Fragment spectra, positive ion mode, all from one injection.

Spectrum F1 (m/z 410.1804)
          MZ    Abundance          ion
      80.948            4
      82.945            3
     137.060          100    C8H9O2+
     138.063           11
     175.075            3
     285.112            5  C17H17O4+
     309.112            9  C19H17O4+
     327.122            2
     345.134           15  C19H21O6+
     346.138            4
Interpretation: Ion C20H28NO8+, likely [M+NH4]+ of C20H24O8; structure open. RT = 126 s.
Possible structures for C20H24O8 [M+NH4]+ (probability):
- Massoniresinol, COc1cc(CC2(O)COC(c3ccc(O)c(OC)c3)C2(O)CO)ccc1O, p=9%
- COc1cc(C2Oc3c(OC)cc(C(O)C(O)CO)cc3C2CO)ccc1O, p=6%
- something else, p=85%

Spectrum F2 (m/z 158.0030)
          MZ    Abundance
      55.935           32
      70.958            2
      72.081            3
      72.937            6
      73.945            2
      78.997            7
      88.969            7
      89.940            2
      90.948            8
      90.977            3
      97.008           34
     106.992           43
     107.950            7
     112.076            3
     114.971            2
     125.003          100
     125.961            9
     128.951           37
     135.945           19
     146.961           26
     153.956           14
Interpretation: No confident match or formula. RT = 123 s

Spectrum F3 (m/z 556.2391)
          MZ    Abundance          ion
      56.903            5
      66.053            5
      96.005            6
     131.049           37     C9H7O+
     131.143            7    C8H19O+
     137.060          100    C8H9O2+
     161.059            8   C10H9O2+
     163.076           12  C10H11O2+
     172.883            6
     175.075           41  C11H11O2+
     187.075           70  C12H11O2+
     188.080            8
     189.090           25  C12H13O2+
     217.086           27  C13H13O3+
     279.100            8
     291.100           28  C19H15O3+
     311.128           21
     323.128           36
     341.138           60
     342.143            8
     363.179            7  C20H27O6+
Interpretation: [M+NH4]+ of C26H34O12: COc1cc(C(O)C2COC(c3ccc(OC4OC(CO)C(O)C(O)C4O)c(OC)c3)C2CO)ccc1O, or an isomer much like it. Class: Lignan glycosides. RT = 118 s.
Possible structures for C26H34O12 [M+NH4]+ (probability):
- olivil 4-O-glucopyranoside, COc1cc(CC2(O)COC(c3ccc(OC4OC(CO)C(O)C(O)C4O)c(OC)c3)C2CO)ccc1O, p=8%
- COc1cc(C(O)C2COC(c3ccc(OC4OC(CO)C(O)C(O)C4O)c(OC)c3)C2CO)ccc1O, p=8%
- Olivil 4'-O-glucoside, COc1cc(C2OCC(O)(Cc3ccc(OC4OC(CO)C(O)C(O)C4O)c(OC)c3)C2CO)ccc1O, p=6%
- COc1cc2c(cc1O)CC(O)(CO)C(CO)C2c1ccc(OC2OC(CO)C(O)C(O)C2O)c(OC)c1, p=5%
- Tanegoside (Not validated), COc1cc(C2OCC(C(OC3OC(CO)C(O)C(O)C3O)c3ccc(O)c(OC)c3)C2CO)ccc1O, p=4%
- something else, p=69%

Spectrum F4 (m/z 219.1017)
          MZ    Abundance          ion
      56.965            3
      95.049            3
     119.049            6     C8H7O+
     129.070           12     C10H9+
     131.049            3
     131.085           19    C10H11+
     136.931            3
     141.070           16     C11H9+
     157.065           12    C11H9O+
     159.081           25   C11H11O+
     163.075            6  C10H11O2+
     164.083            3
     169.065            4    C12H9O+
     170.072            5
     172.952           14
     174.068           30 C11H10O2+•
     175.075           11  C11H11O2+
     177.091           35  C11H13O2+
     186.067           12 C12H10O2+•
     189.091           88  C12H13O2+
     190.094           16
     190.963            3
     191.106           11  C12H15O2+
     194.943            3
     197.012           25
     201.091           36  C13H13O2+
     215.023           10
     219.102          100 C13H15O3+ precursor
Interpretation: The ion is C13H15O3+. RT = 157 s

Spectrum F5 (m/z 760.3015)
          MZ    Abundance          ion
      85.029            2
      90.977            2
     145.065            4
     167.070           18   C9H11O3+
     173.060           41   C11H9O2+
     174.063            4
     187.075            3
     190.062           10
     203.070            2  C12H11O3+
     205.086          100  C12H13O3+
     206.090           11
     217.087           27  C13H13O3+
     235.097           20  C13H15O4+
     247.097            7  C14H15O4+
     265.107           29  C14H17O5+
     266.111            3
     330.108            3
     331.115            2
     351.121            2
     372.853            2
     383.148            8  C22H23O6+
     401.159            8  C22H25O7+
Interpretation: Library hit: Eleutheroside E; C34H46O18; [M+NH4]+; COc1cc(C2OCC3C(c4cc(OC)c(OC5OC(CO)C(O)C(O)C5O)c(OC)c4)OCC23)cc(OC)c1OC1OC(CO)C(O)C(O)C1O. A positional isomer or stereoisomer could give the same spectrum. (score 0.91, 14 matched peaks). RT = 138 s

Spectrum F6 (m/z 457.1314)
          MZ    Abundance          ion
      72.040            2
     116.105            2
     203.051            3
     263.052           12 C11H12NaO6+
     279.083           11 C12H16NaO6+
     295.078          100 C12H16NaO7+
     296.081           12
     457.131           76 C18H26NaO12+ precursor
Interpretation: Ion C18H26NaO12+, likely [M+Na]+ of C18H26O12; structure open. Class: Prenol lipids. RT = 113 s.
Possible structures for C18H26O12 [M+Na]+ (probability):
- COC(=O)CC1C(C(=O)OC)=COC(OC2OC(CO)C(O)C(O)C2O)C1=CCO, p=40%
- something else, p=60%

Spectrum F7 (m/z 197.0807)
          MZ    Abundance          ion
      55.018            3
      58.066            8
      60.081            3
      70.065            4
      73.029           32    C3H5O2+
      81.070            2
      91.054            3
      93.070           26      C7H9+
     109.065            3
     110.036            2
     113.964            7
     125.060           29    C7H9O2+
     126.955            2
     131.974            4
     137.060           11    C8H9O2+
     138.091            2
     149.962            3
     150.091            3
     151.039          100    C8H7O3+
     151.075            3
     152.042            8
     152.071            2
     172.952            3
     172.977            3
     174.985           24
     179.070           33  C10H11O3+
     180.073            4
     197.080           13 C10H13O4+ precursor
Interpretation: Ion C10H13O4+, likely [M+H]+ of C10H12O4; structure open. Class: Organooxygen compounds. RT = 106 s.
Possible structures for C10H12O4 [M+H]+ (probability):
- beta-Hydroxypropiovanillone, COc1cc(C(=O)CCO)ccc1O, p=12%
- something else, p=88%

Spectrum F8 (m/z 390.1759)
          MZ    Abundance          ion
      57.070            3
      71.086            4
      85.029            7    C4H5O2+
     105.070           11      C8H9+
     115.054            3      C9H7+
     119.049            2     C8H7O+
     133.065           24     C9H9O+
     149.023           24
     149.059            3    C9H9O2+
     151.075            3   C9H11O2+
     153.055            2
     161.060          100   C10H9O2+
     162.063           12
     193.086           51  C11H13O3+
     194.089            8
     211.097           10  C11H15O4+
Interpretation: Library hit: Syringin; C17H24O9; [M+NH4]+; COc1cc(C=CCO)cc(OC)c1OC1OC(CO)C(O)C(O)C1O. Regioisomers cannot be ruled out by MS2. Compound class: Organooxygen compounds. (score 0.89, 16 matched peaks). RT = 102 s

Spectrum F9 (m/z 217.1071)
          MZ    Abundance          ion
      55.055            9      C4H7+
      80.948            4
      83.049           18     C5H7O+
      89.060           13    C4H9O2+
     101.060           18    C5H9O2+
     111.044           70    C6H7O2+
     111.080            2
     112.047            6
     127.075            3
     129.055           23    C6H9O3+
     155.070          100   C8H11O3+
     156.074           10
     157.026           10
     173.081           92   C8H13O4+
     174.084            7
     194.943            8
     199.096           11  C10H15O4+
     200.128            6
     217.107           75 C10H17O5+ precursor
Interpretation: The ion is C10H17O5+. RT = 139 s

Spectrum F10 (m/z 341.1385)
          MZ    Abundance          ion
      80.948            6
      94.065            3
     107.050            3
     112.076            3
     137.060          100    C8H9O2+
     138.063            5
     151.075            4
     157.065            3
     174.068            5
     175.075            6  C11H11O2+
     187.075           34  C12H11O2+
     189.091           22  C12H13O2+
     199.075            3
     217.086           27  C13H13O3+
     231.080           10   C17H11O+
     248.083            4
     263.107           17  C18H15O2+
     270.089            5
     271.095            4
     276.076            3
     279.100           10  C18H15O3+
     291.101           35  C19H15O3+
     292.107            6
     296.104            5
     311.127           14  C19H19O4+
     323.128           32  C20H19O4+
     324.130            5
     341.139           15 C20H21O5+ precursor
Interpretation: The ion is C20H21O5+. RT = 129 s

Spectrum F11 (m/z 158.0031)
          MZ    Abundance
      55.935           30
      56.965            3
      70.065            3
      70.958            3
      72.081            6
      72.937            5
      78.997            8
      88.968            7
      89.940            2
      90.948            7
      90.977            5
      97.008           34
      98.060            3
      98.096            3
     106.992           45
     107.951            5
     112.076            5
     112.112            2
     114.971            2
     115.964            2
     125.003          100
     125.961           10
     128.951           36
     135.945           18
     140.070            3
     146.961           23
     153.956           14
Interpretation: Not annotated. RT = 163 s

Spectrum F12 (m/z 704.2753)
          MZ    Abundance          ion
      95.049            7
     121.065           17     C8H9O+
     123.044            5    C7H7O2+
     151.039           28    C8H7O3+
     165.055          100    C9H9O3+
     166.058           11
     193.049            8   C10H9O4+
     207.065            3
     225.076            6  C11H13O5+
     271.095            5
     345.134            5
Interpretation: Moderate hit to Nuezhenide, CC=C1C(OC2OC(CO)C(O)C(O)C2O)OC=C(C(=O)OC)C1CC(=O)OCC1OC(OCCc2ccc(O)cc2)C(O)C(O)C1O; C31H42O17 as [M+NH4]+. The formula is firmer than the structure. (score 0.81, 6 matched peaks). RT = 162 s

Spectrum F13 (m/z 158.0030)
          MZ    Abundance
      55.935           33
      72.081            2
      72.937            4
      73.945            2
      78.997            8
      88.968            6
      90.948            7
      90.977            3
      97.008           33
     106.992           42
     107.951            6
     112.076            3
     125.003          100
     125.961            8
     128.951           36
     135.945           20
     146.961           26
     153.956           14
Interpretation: Unknown. RT = 134 s

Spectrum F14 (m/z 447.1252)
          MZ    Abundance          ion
      55.969            6
      84.045            8
     107.049           70     C7H7O+
     167.093            9
     179.032            8  C7H8NaO4+
     181.047           33 C7H10NaO4+
     447.126          100 C20H24NaO10+ precursor
Interpretation: The ion is C20H24NaO10+. RT = 144 s

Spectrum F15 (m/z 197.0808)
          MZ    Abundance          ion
      58.066            8
      91.054           20      C7H7+
      93.070           50      C7H9+
      95.049            7     C6H7O+
     105.070           11      C8H9+
     107.086           28     C8H11+
     113.964           34
     126.955            8
     131.951            8
     131.974           29
     133.065           21     C9H9O+
     133.101           19
     135.117           20
     137.059           30    C8H9O2+
     140.047           53   C7H8O3+•
     146.032           10
     149.962           18
     152.071            8
     153.139           22
     155.070          100   C8H11O3+
     161.096           11
     168.163            7
     172.952            6
     174.985           50
     178.058           26
     179.106           49
     181.050            5    C9H9O4+
     197.081           23 C10H13O4+ precursor
Interpretation: The ion is C10H13O4+. RT = 146 s.
Possible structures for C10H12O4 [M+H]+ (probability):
- Cantharidin, CC12C(=O)OC(=O)C1(C)C1CCC2O1, p=30%
- 1,2-dimethyl-4,10-dioxatricyclo[5.2.1.02,6]decane-3,5-dione, CC12CCC(O1)C1C(=O)OC(=O)C12C, p=9%
- (2-hydroxy-3-methoxy-5-methylphenyl) acetate, COc1cc(C)cc(OC(C)=O)c1O, p=5%
- 3',5'-Dimethoxy-4'-hydroxyacetophenone, COc1cc(C(C)=O)cc(OC)c1O, p=3%
- something else, p=53%

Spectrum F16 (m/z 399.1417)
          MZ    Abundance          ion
      71.086            3     C5H11+
     101.060            3    C5H9O2+
     104.078            2
     111.044            3    C6H7O2+
     129.054            4    C6H9O3+
     147.065            3   C6H11O4+
     186.199            2
     202.060           21 C10H11NaO3+•
     203.064            2
     399.141          100 C20H24NaO7+ precursor
Interpretation: Ion C20H24NaO7+, likely [M+Na]+ of C20H24O7; structure open. RT = 149 s.
Possible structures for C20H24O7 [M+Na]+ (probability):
- COc1cc(C(O)C(CO)Oc2ccc(C=CCO)cc2OC)ccc1O, p=45%
- something else, p=55%

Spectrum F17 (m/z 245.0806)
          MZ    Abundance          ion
      84.960            2
      97.101            4
     100.075            3
     105.033            4
     121.065            5     C8H9O+
     125.023          100    C6H5O3+
     125.096           13
     126.026            5
     189.113            4
     245.081           39 C14H13O4+ precursor
Interpretation: The ion is C14H13O4+. RT = 156 s

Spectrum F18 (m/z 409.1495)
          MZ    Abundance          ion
      71.013            8    C3H3O2+
      80.948            4
     105.034            3
     111.044            4    C6H7O2+
     121.065            5     C8H9O+
     125.060           15    C7H9O2+
     135.044           11    C8H7O2+
     137.060           48    C8H9O2+
     147.044           10    C9H7O2+
     149.060           15    C9H9O2+
     151.039          100    C8H7O3+
     152.042            5
     153.054           42    C8H9O3+
     154.058            3
     161.060           13   C10H9O2+
     163.040            4    C9H7O3+
     165.054           17    C9H9O3+
     167.070           14   C9H11O3+
     175.075            5  C11H11O2+
     177.055           14   C10H9O3+
     178.062           30 C10H10O3+•
     179.069            5
     195.065           28  C10H11O4+
     196.073           22 C10H12O4+•
     203.070            6  C12H11O3+
     221.081           15  C12H13O4+
     299.799            3
     325.107            3
Interpretation: Ion C20H25O9+, likely [M+H]+ of C20H24O9; structure open. RT = 112 s.
Possible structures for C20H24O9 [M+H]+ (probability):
- COc1cc(C(=O)C(CO)Oc2ccc(C(O)C(O)CO)cc2OC)ccc1O (in silico), p=14%
- something else, p=86%

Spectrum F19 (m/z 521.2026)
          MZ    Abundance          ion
     103.054            9      C8H7+
     105.070            4      C8H9+
     131.049          100     C9H7O+
     132.052           10
     133.065            4
     137.059            2
     161.060           17   C10H9O2+
     163.076           34  C10H11O2+
     334.924            2
Interpretation: The ion is C26H33O11+. RT = 121 s

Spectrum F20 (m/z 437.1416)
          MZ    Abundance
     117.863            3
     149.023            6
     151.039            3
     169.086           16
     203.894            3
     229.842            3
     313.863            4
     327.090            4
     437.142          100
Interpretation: No annotation. RT = 121 s

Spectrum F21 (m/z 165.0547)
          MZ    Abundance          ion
      91.054            3
     119.049           19     C8H7O+
     120.052            2
     124.087            5
     147.044          100    C9H7O2+
     148.047           11
     165.055            2 C9H9O3+ precursor
Interpretation: The ion is C9H9O3+. Class: Cinnamic acids and derivatives. RT = 131 s

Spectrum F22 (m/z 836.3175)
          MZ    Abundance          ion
      95.049            3
     121.065           16     C8H9O+
     123.044            2
     151.039           28    C8H7O3+
     165.055          100    C9H9O3+
     166.058            9
     177.225            2
     193.050            9   C10H9O4+
     225.076           12  C11H13O5+
     271.096            4  C16H15O4+
     345.133           12  C19H21O6+
     386.393            2
     410.212            2
Interpretation: Ion C36H54NO21+, likely [M+NH4]+ of C36H50O21; structure open. RT = 160 s

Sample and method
Sample origin: Mus musculus
Acquired on: Q Exactive
Study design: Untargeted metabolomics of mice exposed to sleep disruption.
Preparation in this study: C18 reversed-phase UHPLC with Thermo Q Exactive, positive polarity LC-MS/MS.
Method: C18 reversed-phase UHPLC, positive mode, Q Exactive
Strain: C57BL/6N
Treatment: sleep disruption (group not specified)
Project: ONR MouseStudy
Keywords: Sleep disruption
